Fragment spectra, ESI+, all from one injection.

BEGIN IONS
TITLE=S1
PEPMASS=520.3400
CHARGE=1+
104.1074 19 C5H14NO+
110.1057 5
137.0917 4
157.0673 5
159.0358 5
176.0412 7
181.0877 5
184.0727 47 C5H15NO4P+
189.0110 5
189.0566 9
197.0114 5
231.0209 4
244.0558 5 C6H15NO7P+
259.1035 6
263.2289 4
272.0588 5
278.1260 6
301.1984 5
301.9038 5
305.3451 4
307.1483 4
355.2827 7 C21H39O4+
398.8698 4
421.2260 5
437.3105 5
472.1900 14
473.1837 10
477.8800 6
480.3484 4
498.4879 10
501.4571 4
507.5017 7
508.2042 8
508.4637 5
517.2300 5
520.3391 100 precursor
END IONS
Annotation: Fragments are those of a lysophosphatidylcholine. Mass fits LPC 18:2, C26H50NO7P, as [M+H]+. Double-bond position and branching are not determined. RT 7.0 min.

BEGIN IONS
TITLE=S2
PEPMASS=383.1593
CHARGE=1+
79.0557 3
91.0530 3
105.0339 3
130.0668 5
133.0234 3
134.0592 100 C8H8NO+
135.0660 6 C5H11O4+
145.0645 10 C10H9O+
146.0739 5
152.0698 31 C8H10NO2+
153.0758 3
159.0813 3
160.0823 4
160.1064 4
161.0972 7 C11H13O+
166.0472 4
174.1256 5
187.0758 11 C12H11O2+
218.1178 66 C13H16NO2+
219.1195 9
229.0883 3
232.0960 8 C13H14NO3+
261.9852 3
275.0735 4
286.1065 3
303.0518 3
330.9204 4
360.8661 4
366.3751 3
371.1049 13
374.1502 3
381.1255 4
383.1577 78 precursor
END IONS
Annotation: Likely formula C21H22N2O5 ([M+H]+, ion C21H23N2O5+). RT 7.1 min.

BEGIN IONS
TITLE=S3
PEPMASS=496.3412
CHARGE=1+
96.9221 12
104.1073 12 C5H14NO+
105.1116 9
107.1132 13
168.0851 9
171.1219 13
180.0751 9
181.0871 11 C10H13O3+
184.0746 81
202.9486 12
236.1498 39
265.0747 43
266.1537 16
291.8640 10
313.2717 11 C19H37O3+
325.2830 13
353.8503 12
369.8809 11
383.1060 11
387.0696 10
398.2548 11
419.7960 13
419.8261 10
423.8592 11
428.1053 10
428.4506 9
428.6621 15
435.7897 11
443.2092 10
453.3235 11
482.2412 10
482.9873 11
484.1601 13
493.2088 14
494.1671 13
496.3387 100 precursor
END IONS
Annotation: LPC 16:0, C24H50NO7P, [M+H]+; lysophosphatidylcholine by its class-specific fragments. Branching and the place of the chain on the backbone are not determined. RT 7.3 min.

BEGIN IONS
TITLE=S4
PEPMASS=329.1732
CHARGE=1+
95.0161 5
123.0419 4
145.0638 4 C10H9O+
149.0600 6 C9H9O2+
159.0471 5
160.0473 4
161.0239 7 C9H5O3+
161.0589 6 C10H9O2+
162.0623 5
163.0371 4
175.0380 5 C10H7O3+
187.0396 27 C11H7O3+
189.0526 35
201.0492 4
203.1836 5
211.0705 7
217.0499 100 C12H9O4+
218.0540 8
231.0661 17 C13H11O4+
232.0824 5
239.0741 6
263.9104 6
269.0816 4
271.0972 11 C16H15O4+
273.0545 4
273.1119 47 C16H17O4+
274.1155 7
281.9087 8
282.9148 4
310.9003 5
316.1196 5
316.9796 5
317.0376 5
327.1216 4
327.1582 12
329.1737 99 precursor
END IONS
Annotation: Likely formula C20H24O4 ([M+H]+, ion C20H25O4+). RT 7.6 min.

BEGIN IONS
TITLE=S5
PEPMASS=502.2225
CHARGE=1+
131.0490 13 C9H7O+
189.0539 100 C11H9O3+
190.0555 7
203.0700 18 C12H11O3+
204.0726 3
229.0844 7 C14H13O3+
255.1010 12 C16H15O3+
262.0730 6 C13H12NO5+
265.0847 36 C17H13O3+
271.0801 15
280.0874 10
283.1330 27 C18H19O3+
309.1455 5 C20H21O3+
363.0840 7 C21H15O6+
377.1006 4
392.1221 3
485.1967 77 C30H29O6+
486.1985 27
487.2002 4
END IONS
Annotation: Likely formula C30H28O6 ([M+NH4]+, ion C30H32NO6+). Class: Coumarins and derivatives. RT 7.8 min.

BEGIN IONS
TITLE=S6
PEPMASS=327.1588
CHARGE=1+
77.0071 3
121.0641 3 C8H9O+
140.0728 4
140.9120 2
168.0561 2
175.0435 2
185.0607 3 C12H9O2+
185.0944 3 C13H13O+
186.0708 2
195.0554 2
196.8685 3
199.0721 3
203.0309 5
211.0754 4 C14H11O2+
217.0503 7 C12H9O4+
219.0957 3
225.0890 4 C15H13O2+
227.0711 7 C14H11O3+
228.0787 3
239.0429 3
239.0727 17
241.0491 16 C14H9O4+
252.0850 3
253.0790 3
254.0624 3
255.0695 6
256.0706 5
259.0951 7 C15H15O4+
271.0967 23 C16H15O4+
274.2712 3
284.9674 2
285.1126 16 C17H17O4+
297.1100 16 C18H17O4+
297.1522 3
305.1767 3
327.1570 100 precursor
END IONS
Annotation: The ion is C20H23O4+. RT 8.0 min.
Possible structures for C20H22O4 [M+H]+ (probability): Dentatin, C=CC(C)(C)c1c2c(c(OC)c3ccc(=O)oc13)C=CC(C)(C)O2 (0.24); C=CCc1cc(OC)c(O)c(-c2cc(CC=C)c(O)c(OC)c2)c1 (0.08); C=CCc1cc(O)c(O)c(-c2cc(CC=C)cc(OC)c2OC)c1 (0.06); none of these (0.62)

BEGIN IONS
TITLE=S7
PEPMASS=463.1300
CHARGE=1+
167.0568 22
183.0444 4
189.2164 4
201.0535 5
207.0317 14
214.0650 4
223.0623 97
223.2741 4
224.0649 18
225.0423 100
226.0403 24
227.0199 5
227.0410 9
267.0004 4
267.0748 3
281.0507 10
282.0492 4
283.0315 24
285.0145 11
286.0139 5
297.0802 51 C20H10FN2+
298.0836 14
299.0613 81
299.1481 4
300.0634 27
301.0644 9
339.2911 4
355.0697 20
356.0728 10
357.0729 6
359.0338 5 C19H10F3O2S+
371.1003 26
372.1028 7
373.0829 5
392.8782 3
445.1188 5 C23H20F3N2O2S+
END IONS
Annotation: The ion is C23H22F3N2O3S+. RT 9.1 min.

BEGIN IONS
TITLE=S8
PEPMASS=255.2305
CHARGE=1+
83.0886 12
95.0830 22
97.0657 12 C6H9O+
97.0999 34 C7H13+
102.9862 7
107.0828 9
109.0955 9
111.1135 9
113.1278 10
115.0755 9 C6H11O2+
121.1000 12 C9H13+
123.1189 14
125.0953 20 C8H13O+
127.1086 9
128.0650 9
129.0909 17 C7H13O2+
130.0920 9
135.1170 34 C10H15+
143.1045 14
149.1328 14
167.1444 17 C11H19O+
181.1694 8
182.1620 14
187.9832 9
195.1894 8
198.8907 8
212.2355 8
213.0420 18
219.1673 8
219.2115 80 C16H27+
220.2202 13
232.0753 8
233.9387 9
237.2198 100 C16H29O+
238.2205 18
255.2312 61 precursor
END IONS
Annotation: The ion is C16H31O2+. Class: Lactones. RT 9.2 min.
Possible structures for C16H30O2 [M+H]+ (probability): 5-hexadecanolide, CCCCCCCCCCCC1CCCC(=O)O1 (0.13); 5-Dodecyldihydro-2(3H)-furanone, CCCCCCCCCCCCC1CCC(=O)O1 (0.07); 7-decyloxepan-2-one, CCCCCCCCCCC1CCCCC(=O)O1 (0.03); none of these (0.77)

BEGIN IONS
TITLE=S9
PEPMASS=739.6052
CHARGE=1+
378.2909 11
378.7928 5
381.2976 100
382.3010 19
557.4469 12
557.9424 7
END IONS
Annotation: The ion is C42H84NaO8+. RT 10.4 min.

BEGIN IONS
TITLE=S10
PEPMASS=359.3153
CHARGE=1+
81.0688 4 C6H9+
83.0861 10 C6H11+
85.1007 20 C6H13+
95.0857 17 C7H11+
97.1013 6 C7H13+
99.1142 4
109.1003 10 C8H13+
123.1159 5 C9H15+
137.1297 7
153.1615 3
193.1949 3
249.2579 11 C18H33+
267.2684 100 C18H35O+
268.2702 13
285.2764 8 C18H37O2+
341.3041 88 C21H41O3+
342.3069 14
359.3181 3 precursor
END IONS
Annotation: The ion is C21H43O4+. Class: Glycerolipids. RT 10.4 min.

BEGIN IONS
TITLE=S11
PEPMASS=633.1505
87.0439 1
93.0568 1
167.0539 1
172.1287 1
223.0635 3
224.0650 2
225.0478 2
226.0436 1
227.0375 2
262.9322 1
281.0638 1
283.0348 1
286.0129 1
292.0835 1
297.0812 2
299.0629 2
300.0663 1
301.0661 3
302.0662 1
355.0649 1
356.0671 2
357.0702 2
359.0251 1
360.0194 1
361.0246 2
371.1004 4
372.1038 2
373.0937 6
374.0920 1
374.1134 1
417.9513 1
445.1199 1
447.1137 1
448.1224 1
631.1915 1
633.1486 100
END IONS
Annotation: Not annotated. RT 11.1 min.

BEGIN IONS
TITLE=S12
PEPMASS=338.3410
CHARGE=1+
81.0699 2 C6H9+
83.0847 3 C6H11+
85.1002 1 C6H13+
95.0849 2 C7H11+
97.1011 3 C7H13+
100.0763 2 C5H10NO+
107.0869 1
109.1007 1 C8H13+
111.0814 1 C7H11O+
111.1163 2 C8H15+
114.0902 2 C6H12NO+
121.1010 1 C9H13+
125.0950 1 C8H13O+
125.1320 1 C9H17+
128.1065 1 C7H14NO+
135.1171 2 C10H15+
142.1227 1 C8H16NO+
149.1326 1 C11H17+
153.1259 1 C10H17O+
156.1384 1 C9H18NO+
163.1485 1 C12H19+
170.1504 1
184.1684 1 C11H22NO+
191.1794 1
195.1742 1 C13H23O+
198.1838 1 C12H24NO+
212.1998 1 C13H26NO+
240.2358 1
254.2434 1
282.2775 1 C18H36NO+
296.2949 1
303.3047 4 C22H39+
304.3057 1
321.3143 11 C22H41O+
322.3186 2
338.3411 100 precursor
END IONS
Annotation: [M+H]+ of FA 22:1 amide, C22H43NO; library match, given at the level the spectrum supports. RT 11.4 min.

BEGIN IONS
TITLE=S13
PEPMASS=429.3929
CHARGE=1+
109.1010 100 C8H13+
110.1039 10
110.1303 3
127.1106 20 C8H15O+
268.2679 3
382.8352 3
385.7529 3
388.4628 3
393.3765 18
394.3750 4
411.3833 9 C26H51O3+
422.9420 4
426.8856 4
427.2380 4
427.2865 4
427.3564 37
END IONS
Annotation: The ion is C26H53O4+. RT 11.4 min.

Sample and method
Organism: Citrus sinensis
Mass spectrometer: maXis 4G
Preparation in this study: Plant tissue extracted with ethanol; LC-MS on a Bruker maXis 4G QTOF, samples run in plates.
Hlb disease rating: 3.5
Strain: Parson Brown
Material: Roots
Genotype: rootstock: Sour Orange
Health: Sick
Dataset: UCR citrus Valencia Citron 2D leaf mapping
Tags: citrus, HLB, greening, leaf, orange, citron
